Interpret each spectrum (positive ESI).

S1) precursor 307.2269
57.0710:29 "C4H9+"|69.0710:55 "C5H9+"|81.0709:67 "C6H9+"|83.0865:38 "C6H11+"|95.0864:85 "C7H11+"
97.1020:30 "C7H13+"|107.0863:41 "C8H11+"|109.1019:69 "C8H13+"|121.1018:38|123.1174:52 "C9H15+"
135.1172:34 "C10H15+"|247.2065:34 "C17H27O+"|275.2015:100|307.2272:35 "precursor"
Result: Level 3: related to the [M+H-2H2O]+ ion of 8-hydroxy-8-(3-octyloxiran-2-yl)octanoic acid, CCCCCCCCC1OC1C(O)CCCCCCC(=O)O, with +CO (+27.9949 Da). (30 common, 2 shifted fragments) That gives C19H31O3+. The scaffold is a hypothesis. tR 12.7 min.

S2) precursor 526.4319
57.0711:6 "C4H9+"|69.0711:5 "C5H9+"|81.0710:4 "C6H9+"|83.0865:4 "C6H11+"|89.0607:100
95.0866:6 "C7H11+"|107.0865:5 "C8H11+"|109.1020:7 "C8H13+"|119.0862:4 "C9H11+"|121.1020:4
133.0866:68|177.1130:18|283.1762:4|327.2025:38 "C14H31O8+"
Result: Ion C27H60NO8+, likely [M+NH4]+ of C27H56O8; structure open. Likely class: Organooxygen compounds. tR 12.8 min.
Ranked candidates for C27H56O8 [M+NH4]+: CCCCCCCCCCCCCOCCOCCOCCOCCOCCOCCOCCO 0.19; CCCCCCCCCCCC(C)OCCOCCOCCOCCOCCOCCOCCO (in silico) 0.10; none of these 0.71

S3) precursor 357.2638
57.0711:28 "C4H9+"|69.0711:28 "C5H9+"|81.0710:40 "C6H9+"|93.0709:26 "C7H9+"|95.0865:55 "C7H11+"
109.1020:34 "C8H13+"|111.0449:41 "C6H7O2+"|121.1020:34|227.1280:25 "C12H19O4+"|237.2226:33 "C16H29O+"
265.2177:30 "C17H29O2+"|275.2022:31 "C18H27O2+"|293.2122:65 "C18H29O3+"|311.2232:100 "C18H31O4+"
Result: Ion C20H37O5+, likely [M+H]+ of C20H36O5; structure open. tR 12.8 min.

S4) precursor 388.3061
67.0554:40 "C5H7+"|81.0709:76 "C6H9+"|83.0866:26 "C6H11+"|95.0865:84 "C7H11+"|109.1020:55 "C8H13+"
121.1019:33|123.1176:32 "C9H15+"|135.1174:25 "C10H15+"|261.2222:49 "C18H29O+"|289.2172:51 "C19H29O2+"
293.2485:100 "C19H33O2+"|307.2278:61 "C19H31O3+"|325.2386:29 "C19H33O4+"|339.2545:30 "C20H35O4+"
Result: Ion C21H42NO5+, likely [M+NH4]+ of C21H38O5; structure open. tR 12.8 min.

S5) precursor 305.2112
57.0710:34 "C4H9+"|69.0710:36 "C5H9+"|81.0709:55 "C6H9+"|91.0552:91 "C7H7+"|93.0708:48 "C7H9+"
95.0864:59 "C7H11+"|107.0864:47 "C8H11+"|109.1020:45 "C8H13+"|117.0555:40 "C5H9O3+"|121.1018:46
135.1176:40 "C10H15+"|273.1860:71 "C18H25O2+"|277.2178:45 "C18H29O2+"|305.2121:100 "precursor"
Result: Composition C19H29O3+; not identified further. tR 12.8 min.

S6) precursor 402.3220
81.0710:70 "C6H9+"|83.0866:45 "C6H11+"|95.0865:100 "C7H11+"|109.1021:94 "C8H13+"|121.1019:41
123.1176:54 "C9H15+"|135.1175:36 "C10H15+"|171.1386:51 "C10H19O2+"|293.2484:43 "C19H33O2+"|303.2330:67 "C20H31O2+"
307.2642:77 "C20H35O2+"|321.2435:57 "C20H33O3+"|339.2549:49 "C20H35O4+"|353.2699:47 "C21H37O4+"
Result: Ion C22H44NO5+, likely [M+NH4]+ of C22H40O5; structure open. tR 12.8 min.

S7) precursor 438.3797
57.0710:4 "C4H9+"|71.0866:4 "C5H11+"|81.0709:4 "C6H9+"|89.0607:100|95.0864:4 "C7H11+"
107.0711:5 "C4H11O3+"|107.0863:3|109.1020:5 "C8H13+"|133.0865:62|151.0970:5 "C6H15O4+"
177.1129:10|195.1233:4 "C8H19O5+"|239.1497:66 "C10H23O6+"|240.1531:4
Result: Ion C23H52NO6+, likely [M+NH4]+ of C23H48O6; structure open. Likely class: Organooxygen compounds. tR 12.8 min.
Ranked candidates for C23H48O6 [M+NH4]+: 2-[2-[2-[2-(2-tridecoxyethoxy)ethoxy]ethoxy]ethoxy]ethanol, CCCCCCCCCCCCCOCCOCCOCCOCCOCCO 0.22; CCCCCCCCCCCC(C)OCCOCCOCCOCCOCCO (in silico) 0.05; none of these 0.73

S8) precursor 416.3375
69.0709:44 "C5H9+"|81.0709:76 "C6H9+"|83.0865:42 "C6H11+"|95.0864:97 "C7H11+"|109.1020:86 "C8H13+"
119.0862:100 "C9H11+"|121.1018:40|123.1176:48 "C9H15+"|133.1017:40|317.2482:95 "C21H33O2+"
321.2805:66 "C21H37O2+"|331.2642:40 "C22H35O2+"|335.2591:70 "C21H35O3+"|349.2744:42 "C22H37O3+"
Result: Ion C23H46NO5+, likely [M+NH4]+ of C23H42O5; structure open. tR 12.8 min.

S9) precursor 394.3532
57.0710:9 "C4H9+"|69.0709:5 "C5H9+"|71.0865:4 "C5H11+"|81.0709:5 "C6H9+"|89.0606:94
95.0863:6 "C7H11+"|107.0710:11 "C4H11O3+"|109.1019:7 "C8H13+"|133.0864:46|151.0969:10 "C6H15O4+"
177.1128:8|195.1232:100 "C8H19O5+"|196.1266:5|394.3475:4
Result: Ion C21H48NO5+, likely [M+NH4]+ of C21H44O5; structure open. tR 12.9 min.
Ranked candidates for C21H44O5 [M+NH4]+: 2-[2-[2-(2-tridecoxyethoxy)ethoxy]ethoxy]ethanol, CCCCCCCCCCCCCOCCOCCOCCOCCO 0.13; 2-[2-[2-(2-tridecan-7-yloxyethoxy)ethoxy]ethoxy]ethanol, CCCCCCC(CCCCCC)OCCOCCOCCOCCO 0.06; CCCCCCCCCCCC(C)OCCOCCOCCOCCO (in silico) 0.04; none of these 0.77

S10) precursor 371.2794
67.0554:19 "C5H7+"|69.0711:18 "C5H9+"|81.0709:32 "C6H9+"|95.0865:41 "C7H11+"|107.0864:20 "C8H11+"
109.1020:31 "C8H13+"|121.1020:23|135.1175:19 "C10H15+"|237.2224:20 "C16H29O+"|279.2334:23 "C18H31O2+"
289.2171:28 "C19H29O2+"|305.2491:21 "C20H33O2+"|307.2278:100 "C19H31O3+"|325.2384:38 "C19H33O4+"
Result: Best ion formula, uncertain: C21H39O5+. tR 12.9 min.

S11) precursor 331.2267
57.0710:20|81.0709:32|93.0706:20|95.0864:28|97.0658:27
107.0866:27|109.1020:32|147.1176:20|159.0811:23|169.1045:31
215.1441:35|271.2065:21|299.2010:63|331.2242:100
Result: Unknown. tR 12.9 min.

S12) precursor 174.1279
106.0658:1 "C7H8N+"|118.0658:5 "C8H8N+"|119.0861:2|131.0862:1|132.0814:19 "C9H10N+"
133.1015:2|144.0814:2 "C10H10N+"|145.0890:4|146.0970:4 "C10H12N+"|147.1171:2
157.1016:3 "C12H13+"|158.0968:2 "C11H12N+"|159.1048:4 "C11H13N+•"|174.1283:100 "precursor"
Result: Level 3: C12H15N | [M+H]+ | 2,2,4-Trimethyl-1,2-dihydroquinoline or isomer | CC1=CC(C)(C)Nc2ccccc21. Belongs to Quinolines and derivatives. tR 12.9 min.

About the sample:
Source given for the study: environmental samples
Sample: extract: PPL solid-phase extraction; material: marine dissolved organic matter, PPL extract; method: laboratory 12
Project: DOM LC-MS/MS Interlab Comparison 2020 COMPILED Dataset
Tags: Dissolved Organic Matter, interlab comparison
